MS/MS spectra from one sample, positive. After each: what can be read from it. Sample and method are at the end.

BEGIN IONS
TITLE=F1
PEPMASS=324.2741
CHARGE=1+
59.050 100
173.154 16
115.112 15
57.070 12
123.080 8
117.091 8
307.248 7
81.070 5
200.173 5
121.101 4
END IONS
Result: Likely formula C16H34O5 ([M+NH4]+, ion C16H38NO5+). RT = 4.5 min.
Chance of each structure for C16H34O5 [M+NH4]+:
  30% 3-[3-[3-(3-butoxypropoxy)propoxy]propoxy]propan-1-ol, CCCCOCCCOCCCOCCCOCCCO
  20% CCCCOCC(C)OCC(C)OCC(C)OCC(C)O
  3% 2-[2-[2-(2-butoxypropoxy)propoxy]propoxy]propan-1-ol, CCCCOC(C)COC(C)COC(C)COC(C)CO
  47% none of these
Annotated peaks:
  307.248 C16H35O5+
  173.154 C10H21O2+
  123.080 C8H11O+
  121.101 C9H13+
  117.091 C6H13O2+
  115.112 C7H15O+
  81.070 C6H9+
  59.050 C3H7O+
  57.070 C4H9+

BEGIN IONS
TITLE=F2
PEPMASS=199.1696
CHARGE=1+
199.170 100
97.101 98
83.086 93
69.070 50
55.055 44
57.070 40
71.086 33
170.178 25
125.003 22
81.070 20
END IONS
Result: Ion formula C12H23O2+; adduct and structure open. RT = 5.1 min.
Annotated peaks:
  199.170 C12H23O2+ precursor
  97.101 C7H13+
  83.086 C6H11+
  81.070 C6H9+
  71.086 C5H11+
  69.070 C5H9+
  57.070 C4H9+
  55.055 C4H7+

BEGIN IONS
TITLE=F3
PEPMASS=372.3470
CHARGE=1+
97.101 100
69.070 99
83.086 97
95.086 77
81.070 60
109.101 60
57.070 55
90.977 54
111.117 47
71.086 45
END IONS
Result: Ion formula C22H46NO3+; adduct and structure open. RT = 5.7 min.
Annotated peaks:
  111.117 C8H15+
  109.101 C8H13+
  97.101 C7H13+
  95.086 C7H11+
  83.086 C6H11+
  81.070 C6H9+
  71.086 C5H11+
  69.070 C5H9+
  57.070 C4H9+

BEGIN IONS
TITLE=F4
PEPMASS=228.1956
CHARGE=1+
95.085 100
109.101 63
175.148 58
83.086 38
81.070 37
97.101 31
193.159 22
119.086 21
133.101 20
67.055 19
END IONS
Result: Ion formula C13H26NO2+; adduct and structure open. RT = 4.5 min.
Annotated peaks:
  193.159 C13H21O+
  175.148 C13H19+
  133.101 C10H13+
  119.086 C9H11+
  109.101 C8H13+
  97.101 C7H13+
  95.085 C7H11+
  83.086 C6H11+
  81.070 C6H9+
  67.055 C5H7+

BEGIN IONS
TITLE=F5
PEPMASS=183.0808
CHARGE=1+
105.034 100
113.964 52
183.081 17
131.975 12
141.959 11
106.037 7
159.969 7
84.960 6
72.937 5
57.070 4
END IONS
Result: [M+H]+ of C13H10O: Benzophenone, O=C(c1ccccc1)c1ccccc1. Likely class: Benzene and substituted derivatives. RT = 4.7 min.
Chance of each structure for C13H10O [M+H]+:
  93% Benzophenone, O=C(c1ccccc1)c1ccccc1
  7% none of these
Annotated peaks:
  183.081 C13H11O+ precursor
  105.034 C7H5O+ benzoyl

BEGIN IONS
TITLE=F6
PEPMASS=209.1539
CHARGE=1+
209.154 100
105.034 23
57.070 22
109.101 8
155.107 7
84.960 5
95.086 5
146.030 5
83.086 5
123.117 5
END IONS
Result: Ion formula C13H21O2+; adduct and structure open. RT = 4.9 min.
Annotated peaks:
  209.154 C13H21O2+ precursor
  155.107 C9H15O2+
  123.117 C9H15+
  109.101 C8H13+
  105.034 C7H5O+
  95.086 C7H11+
  83.086 C6H11+
  57.070 C4H9+

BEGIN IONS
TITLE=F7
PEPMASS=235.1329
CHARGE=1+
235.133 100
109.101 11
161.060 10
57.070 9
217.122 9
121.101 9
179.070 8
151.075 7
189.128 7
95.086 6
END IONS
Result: Ion formula C14H19O3+; adduct and structure open. RT = 4.7 min.
Annotated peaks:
  235.133 C14H19O3+ precursor
  217.122 C14H17O2+
  189.128 C13H17O+
  179.070 C10H11O3+
  161.060 C10H9O2+
  151.075 C9H11O2+
  121.101 C9H13+
  109.101 C8H13+
  95.086 C7H11+
  57.070 C4H9+

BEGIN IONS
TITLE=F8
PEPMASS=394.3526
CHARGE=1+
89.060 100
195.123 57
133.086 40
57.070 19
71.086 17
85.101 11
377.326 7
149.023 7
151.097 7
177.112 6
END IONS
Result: Likely formula C21H44O5 ([M+NH4]+, ion C21H48NO5+). Likely class: Organooxygen compounds. RT = 6.5 min.
Chance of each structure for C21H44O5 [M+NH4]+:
  30% 2-[2-[2-(2-tridecoxyethoxy)ethoxy]ethoxy]ethanol, CCCCCCCCCCCCCOCCOCCOCCOCCO
  5% 2-[2-[2-[2-(11-methyldodecoxy)ethoxy]ethoxy]ethoxy]ethanol, CC(C)CCCCCCCCCCOCCOCCOCCOCCO
  65% none of these
Annotated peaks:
  377.326 C21H45O5+
  195.123 C8H19O5+
  151.097 C6H15O4+
  85.101 C6H13+
  71.086 C5H11+
  57.070 C4H9+

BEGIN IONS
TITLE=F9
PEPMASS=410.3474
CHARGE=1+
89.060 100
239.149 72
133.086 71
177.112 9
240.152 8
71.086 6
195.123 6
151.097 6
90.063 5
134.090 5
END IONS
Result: Likely formula C21H44O6 ([M+NH4]+, ion C21H48NO6+). Likely class: Organooxygen compounds. RT = 5.6 min.
Chance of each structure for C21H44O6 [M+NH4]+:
  43% 2-[2-[2-[2-(2-undecoxyethoxy)ethoxy]ethoxy]ethoxy]ethanol, CCCCCCCCCCCOCCOCCOCCOCCOCCO
  19% CCCCCCCCCC(C)OCCOCCOCCOCCOCCO
  6% CCCCCCCCC(CC)OCCOCCOCCOCCOCCO
  32% none of these
Annotated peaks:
  239.149 C10H23O6+
  195.123 C8H19O5+
  151.097 C6H15O4+
  71.086 C5H11+

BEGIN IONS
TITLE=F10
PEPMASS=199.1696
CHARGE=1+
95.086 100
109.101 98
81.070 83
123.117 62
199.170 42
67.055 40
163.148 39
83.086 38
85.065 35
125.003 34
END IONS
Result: Ion formula C12H23O2+; adduct and structure open. RT = 4.2 min.
Annotated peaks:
  199.170 C12H23O2+ precursor
  163.148 C12H19+
  123.117 C9H15+
  109.101 C8H13+
  95.086 C7H11+
  85.065 C5H9O+
  83.086 C6H11+
  81.070 C6H9+
  67.055 C5H7+

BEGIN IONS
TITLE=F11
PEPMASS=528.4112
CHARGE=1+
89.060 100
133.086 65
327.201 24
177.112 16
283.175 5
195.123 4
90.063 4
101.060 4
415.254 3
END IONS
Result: Likely formula C26H54O9 ([M+NH4]+, ion C26H58NO9+). RT = 4.4 min.
Chance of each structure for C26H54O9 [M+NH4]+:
  15% CCCCCCCCCCC(O)COCCOCCOCCOCCOCCOCCOCCO
  5% OCCCCCCCCCCCCOCCOCCOCCOCCOCCOCCOCCO (in silico)
  3% CCCCCCCCCCCC(O)OCCOCCOCCOCCOCCOCCOCCO (in silico)
  77% none of these
Annotated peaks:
  327.201 C14H31O8+
  283.175 C12H27O7+
  195.123 C8H19O5+
  177.112 C8H17O4+
  133.086 C6H13O3+
  89.060 C4H9O2+

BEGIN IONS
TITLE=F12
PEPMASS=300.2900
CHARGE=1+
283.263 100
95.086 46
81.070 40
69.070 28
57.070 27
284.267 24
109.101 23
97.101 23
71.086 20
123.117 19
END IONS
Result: Likely formula C18H34O2 ([M+NH4]+, ion C18H38NO2+). RT = 6.4 min.
Annotated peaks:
  283.263 C18H35O2+
  123.117 C9H15+
  109.101 C8H13+
  97.101 C7H13+
  95.086 C7H11+
  81.070 C6H9+
  71.086 C5H11+
  69.070 C5H9+
  57.070 C4H9+

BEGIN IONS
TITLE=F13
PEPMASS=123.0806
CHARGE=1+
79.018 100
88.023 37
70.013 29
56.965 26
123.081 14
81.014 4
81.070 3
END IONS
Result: Likely formula C8H10O ([M+H]+, ion C8H11O+). RT = 4.4 min.
Annotated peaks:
  123.081 C8H11O+ precursor
  79.018 C5H3O+

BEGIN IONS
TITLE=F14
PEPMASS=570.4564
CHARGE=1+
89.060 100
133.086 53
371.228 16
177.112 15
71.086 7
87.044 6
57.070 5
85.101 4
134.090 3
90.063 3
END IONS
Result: Likely formula C29H60O9 ([M+NH4]+, ion C29H64NO9+). Likely class: Organooxygen compounds. RT = 6.4 min.
Chance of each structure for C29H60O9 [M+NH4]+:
  26% CCCCCCCCCCCC(C)OCCOCCOCCOCCOCCOCCOCCOCCO
  14% CCCCCCCCCCCCCOCCOCCOCCOCCOCCOCCOCCOCCO
  4% CCCCCCCCCCC(CC)OCCOCCOCCOCCOCCOCCOCCOCCO (in silico)
  3% CCCCCCC(CCCCCC)OCCOCCOCCOCCOCCOCCOCCOCCO (in silico)
  53% none of these
Annotated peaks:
  371.228 C16H35O9+
  177.112 C8H17O4+
  133.086 C6H13O3+
  89.060 C4H9O2+
  87.044 C4H7O2+
  71.086 C5H11+
  57.070 C4H9+

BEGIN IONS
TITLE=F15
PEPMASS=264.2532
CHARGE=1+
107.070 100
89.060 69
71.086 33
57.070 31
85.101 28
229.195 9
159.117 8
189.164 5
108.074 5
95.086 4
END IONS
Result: Likely formula C14H30O3 ([M+NH4]+, ion C14H34NO3+). RT = 5.4 min.
Chance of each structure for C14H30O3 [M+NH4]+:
  24% 2-(2-decoxyethoxy)ethanol, CCCCCCCCCCOCCOCCO
  8% 2-[2-(8-methylnonoxy)ethoxy]ethanol, CC(C)CCCCCCCOCCOCCO
  4% 2-[2-(7-methylnonoxy)ethoxy]ethanol, CCC(C)CCCCCCOCCOCCO
  64% none of these
Annotated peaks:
  107.070 C4H11O3+
  95.086 C7H11+
  85.101 C6H13+
  71.086 C5H11+
  57.070 C4H9+

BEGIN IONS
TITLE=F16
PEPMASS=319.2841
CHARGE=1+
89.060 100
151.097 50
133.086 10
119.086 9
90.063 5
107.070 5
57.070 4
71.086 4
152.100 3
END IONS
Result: Level 2: Triethylene Glycol Monododecyl Ether | C18H38O4 | [M+H]+ | CCCCCCCCCCCCOCCOCCOCCO Chain, branch and double-bond positions are not determined. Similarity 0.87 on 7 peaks. RT = 6.0 min.
Annotated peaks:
  151.097 C6H15O4+
  107.070 C4H11O3+
  71.086 C5H11+
  57.070 C4H9+

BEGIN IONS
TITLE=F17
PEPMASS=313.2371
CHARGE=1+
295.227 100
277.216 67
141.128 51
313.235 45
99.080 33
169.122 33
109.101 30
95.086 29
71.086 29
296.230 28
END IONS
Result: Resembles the [M+H-H2O]+ spectrum of 8-hydroxy-8-(3-octyloxiran-2-yl)octanoic acid (CCCCCCCCC1OC1C(O)CCCCCCC(=O)O, m/z 297.2424); the precursor differs by +O. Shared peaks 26, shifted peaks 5. That gives C18H33O4+. The scaffold is a hypothesis. RT = 4.2 min.
Annotated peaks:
  313.235 C18H33O4+ precursor
  295.227 C18H31O3+
  277.216 C18H29O2+
  141.128 C9H17O+
  109.101 C8H13+
  99.080 C6H11O+
  95.086 C7H11+
  71.086 C5H11+

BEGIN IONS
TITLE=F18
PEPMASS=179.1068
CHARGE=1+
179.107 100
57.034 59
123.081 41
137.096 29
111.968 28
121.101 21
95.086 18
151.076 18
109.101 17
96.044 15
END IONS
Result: Ion formula C11H15O2+; adduct and structure open. RT = 4.4 min.
Annotated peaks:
  179.107 C11H15O2+ precursor
  151.076 C9H11O2+
  137.096 C9H13O+
  123.081 C8H11O+
  121.101 C9H13+
  109.101 C8H13+
  95.086 C7H11+
  57.034 C3H5O+

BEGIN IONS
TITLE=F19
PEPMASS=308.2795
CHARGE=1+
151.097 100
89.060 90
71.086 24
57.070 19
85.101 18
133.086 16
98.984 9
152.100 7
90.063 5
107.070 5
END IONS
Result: Likely formula C16H34O4 ([M+NH4]+, ion C16H38NO4+). Likely class: Organooxygen compounds. RT = 5.4 min.
Chance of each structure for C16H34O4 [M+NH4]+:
  49% 2-[2-(2-decoxyethoxy)ethoxy]ethanol, CCCCCCCCCCOCCOCCOCCO
  14% 2-[2-[2-(8-methylnonoxy)ethoxy]ethoxy]ethanol, CC(C)CCCCCCCOCCOCCOCCO
  6% 2-[2-[2-(3-methylnonoxy)ethoxy]ethoxy]ethanol, CCCCCCC(C)CCOCCOCCOCCO
  4% 2-[2-[2-(7-methylnonoxy)ethoxy]ethoxy]ethanol, CCC(C)CCCCCCOCCOCCOCCO
  27% none of these
Annotated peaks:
  151.097 C6H15O4+
  107.070 C4H11O3+
  85.101 C6H13+
  71.086 C5H11+
  57.070 C4H9+

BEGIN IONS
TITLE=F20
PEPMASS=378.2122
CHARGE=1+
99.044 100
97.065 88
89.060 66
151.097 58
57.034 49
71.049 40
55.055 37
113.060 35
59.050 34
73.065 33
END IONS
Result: Likely formula C17H28O8 ([M+NH4]+, ion C17H32NO8+). RT = 4.9 min.
Chance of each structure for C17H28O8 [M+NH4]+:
  37% C(OCC(COCC1CO1)(COCC1CO1)COCC1CO1)C1CO1
  63% none of these
Annotated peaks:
  151.097 C6H15O4+
  113.060 C6H9O2+
  99.044 C5H7O2+
  97.065 C6H9O+
  89.060 C4H9O2+
  73.065 C4H9O+
  71.049 C4H7O+
  59.050 C3H7O+
  57.034 C3H5O+
  55.055 C4H7+

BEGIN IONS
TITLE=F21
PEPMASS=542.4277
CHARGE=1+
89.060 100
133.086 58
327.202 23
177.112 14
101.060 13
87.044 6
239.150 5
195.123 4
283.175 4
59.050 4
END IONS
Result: Likely formula C27H56O9 ([M+NH4]+, ion C27H60NO9+). RT = 4.7 min.
Chance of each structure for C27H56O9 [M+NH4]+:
  18% CCCCCCCCCCCOCCOCCOCCOCCOCCOCCOCCOCCO
  10% CCCCCCCCCC(C)OCCOCCOCCOCCOCCOCCOCCOCCO (in silico)
  4% CCCCCCCCC(CC)OCCOCCOCCOCCOCCOCCOCCOCCO (in silico)
  68% none of these
Annotated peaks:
  327.202 C14H31O8+
  239.150 C10H23O6+
  177.112 C8H17O4+
  133.086 C6H13O3+
  101.060 C5H9O2+
  89.060 C4H9O2+
  87.044 C4H7O2+

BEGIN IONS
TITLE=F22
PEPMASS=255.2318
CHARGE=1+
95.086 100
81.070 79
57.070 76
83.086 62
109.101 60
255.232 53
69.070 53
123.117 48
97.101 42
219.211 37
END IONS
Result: Ion formula C16H31O2+; adduct and structure open. Likely class: Fatty Acyls. RT = 5.9 min.
Annotated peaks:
  255.232 C16H31O2+ precursor
  219.211 C16H27+
  123.117 C9H15+
  109.101 C8H13+
  97.101 C7H13+
  95.086 C7H11+
  83.086 C6H11+
  81.070 C6H9+
  69.070 C5H9+
  57.070 C4H9+

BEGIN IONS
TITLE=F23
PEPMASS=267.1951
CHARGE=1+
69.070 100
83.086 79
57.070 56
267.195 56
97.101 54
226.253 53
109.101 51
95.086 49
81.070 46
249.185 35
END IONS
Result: Ion formula C16H27O3+; adduct and structure open. RT = 4.5 min.
Annotated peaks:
  267.195 C16H27O3+ precursor
  249.185 C16H25O2+
  109.101 C8H13+
  97.101 C7H13+
  95.086 C7H11+
  83.086 C6H11+
  81.070 C6H9+
  69.070 C5H9+
  57.070 C4H9+

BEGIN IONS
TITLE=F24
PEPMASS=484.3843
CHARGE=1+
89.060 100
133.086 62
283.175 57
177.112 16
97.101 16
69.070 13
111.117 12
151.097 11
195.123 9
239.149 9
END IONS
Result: Likely formula C24H50O8 ([M+NH4]+, ion C24H54NO8+). RT = 4.6 min.
Chance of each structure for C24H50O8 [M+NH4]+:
  26% OCCCCCCCCCCCCOCCOCCOCCOCCOCCOCCO
  6% CCCCCCCCCCC(O)COCCOCCOCCOCCOCCOCCO
  68% none of these
Annotated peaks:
  283.175 C12H27O7+
  239.149 C10H23O6+
  195.123 C8H19O5+
  177.112 C8H17O4+
  151.097 C6H15O4+
  133.086 C6H13O3+
  111.117 C8H15+
  97.101 C7H13+
  89.060 C4H9O2+
  69.070 C5H9+

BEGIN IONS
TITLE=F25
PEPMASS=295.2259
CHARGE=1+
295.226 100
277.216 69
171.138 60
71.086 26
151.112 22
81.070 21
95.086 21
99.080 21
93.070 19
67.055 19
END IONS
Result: Ion formula C18H31O3+; adduct and structure open. RT = 4.4 min.
Annotated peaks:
  295.226 C18H31O3+ precursor
  277.216 C18H29O2+
  171.138 C10H19O2+
  151.112 C10H15O+
  99.080 C6H11O+
  95.086 C7H11+
  93.070 C7H9+
  81.070 C6H9+
  71.086 C5H11+
  67.055 C5H7+

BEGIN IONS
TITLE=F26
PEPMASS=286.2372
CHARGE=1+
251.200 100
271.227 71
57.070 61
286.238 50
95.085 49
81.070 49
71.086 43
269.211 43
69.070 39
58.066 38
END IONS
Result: Ion formula C16H32NO3+; adduct and structure open. RT = 5.5 min.
Annotated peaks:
  286.238 C16H32NO3+ precursor
  269.211 C16H29O3+
  251.200 C16H27O2+
  95.085 C7H11+
  81.070 C6H9+
  71.086 C5H11+
  69.070 C5H9+
  57.070 C4H9+

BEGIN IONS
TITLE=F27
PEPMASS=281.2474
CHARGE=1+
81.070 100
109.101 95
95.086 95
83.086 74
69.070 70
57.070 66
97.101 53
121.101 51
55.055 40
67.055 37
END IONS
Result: Ion formula C18H33O2+; adduct and structure open. RT = 5.1 min.
Annotated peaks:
  121.101 C9H13+
  109.101 C8H13+
  97.101 C7H13+
  95.086 C7H11+
  83.086 C6H11+
  81.070 C6H9+
  69.070 C5H9+
  67.055 C5H7+
  57.070 C4H9+
  55.055 C4H7+

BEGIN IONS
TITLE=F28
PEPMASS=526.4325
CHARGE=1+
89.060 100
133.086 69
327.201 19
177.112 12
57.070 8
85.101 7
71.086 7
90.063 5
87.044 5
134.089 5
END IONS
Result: Likely formula C27H56O8 ([M+NH4]+, ion C27H60NO8+). Likely class: Organooxygen compounds. RT = 6.4 min.
Chance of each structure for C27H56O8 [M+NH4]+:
  19% CCCCCCCCCCCCCOCCOCCOCCOCCOCCOCCOCCO
  10% CCCCCCCCCCCC(C)OCCOCCOCCOCCOCCOCCOCCO (in silico)
  71% none of these
Annotated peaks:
  327.201 C14H31O8+
  87.044 C4H7O2+
  85.101 C6H13+
  71.086 C5H11+
  57.070 C4H9+

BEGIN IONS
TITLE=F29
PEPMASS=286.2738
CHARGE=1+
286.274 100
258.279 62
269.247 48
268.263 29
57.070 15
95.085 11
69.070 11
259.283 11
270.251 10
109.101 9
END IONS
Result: Likely formula C17H35NO2 ([M+H]+, ion C17H36NO2+). RT = 6.1 min.
Annotated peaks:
  286.274 C17H36NO2+ precursor
  269.247 C17H33O2+
  268.263 C17H34NO+
  258.279 C16H36NO+
  109.101 C8H13+
  95.085 C7H11+
  69.070 C5H9+
  57.070 C4H9+

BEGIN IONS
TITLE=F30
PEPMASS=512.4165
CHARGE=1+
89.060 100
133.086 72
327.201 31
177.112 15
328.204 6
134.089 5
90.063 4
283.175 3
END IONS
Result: Likely formula C26H54O8 ([M+NH4]+, ion C26H58NO8+). Likely class: Organooxygen compounds. RT = 5.9 min.
Chance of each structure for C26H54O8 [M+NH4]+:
  30% Dodecylheptaglycol, CCCCCCCCCCCCOCCOCCOCCOCCOCCOCCOCCO
  5% CCCCCCCCCCC(C)OCCOCCOCCOCCOCCOCCOCCO (in silico)
  65% none of these
Annotated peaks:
  327.201 C14H31O8+
  177.112 C8H17O4+
  133.086 C6H13O3+
  89.060 C4H9O2+

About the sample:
Acquired on: Q Exactive
This injection: run type: blank
Title: Schizophrenia and aging study
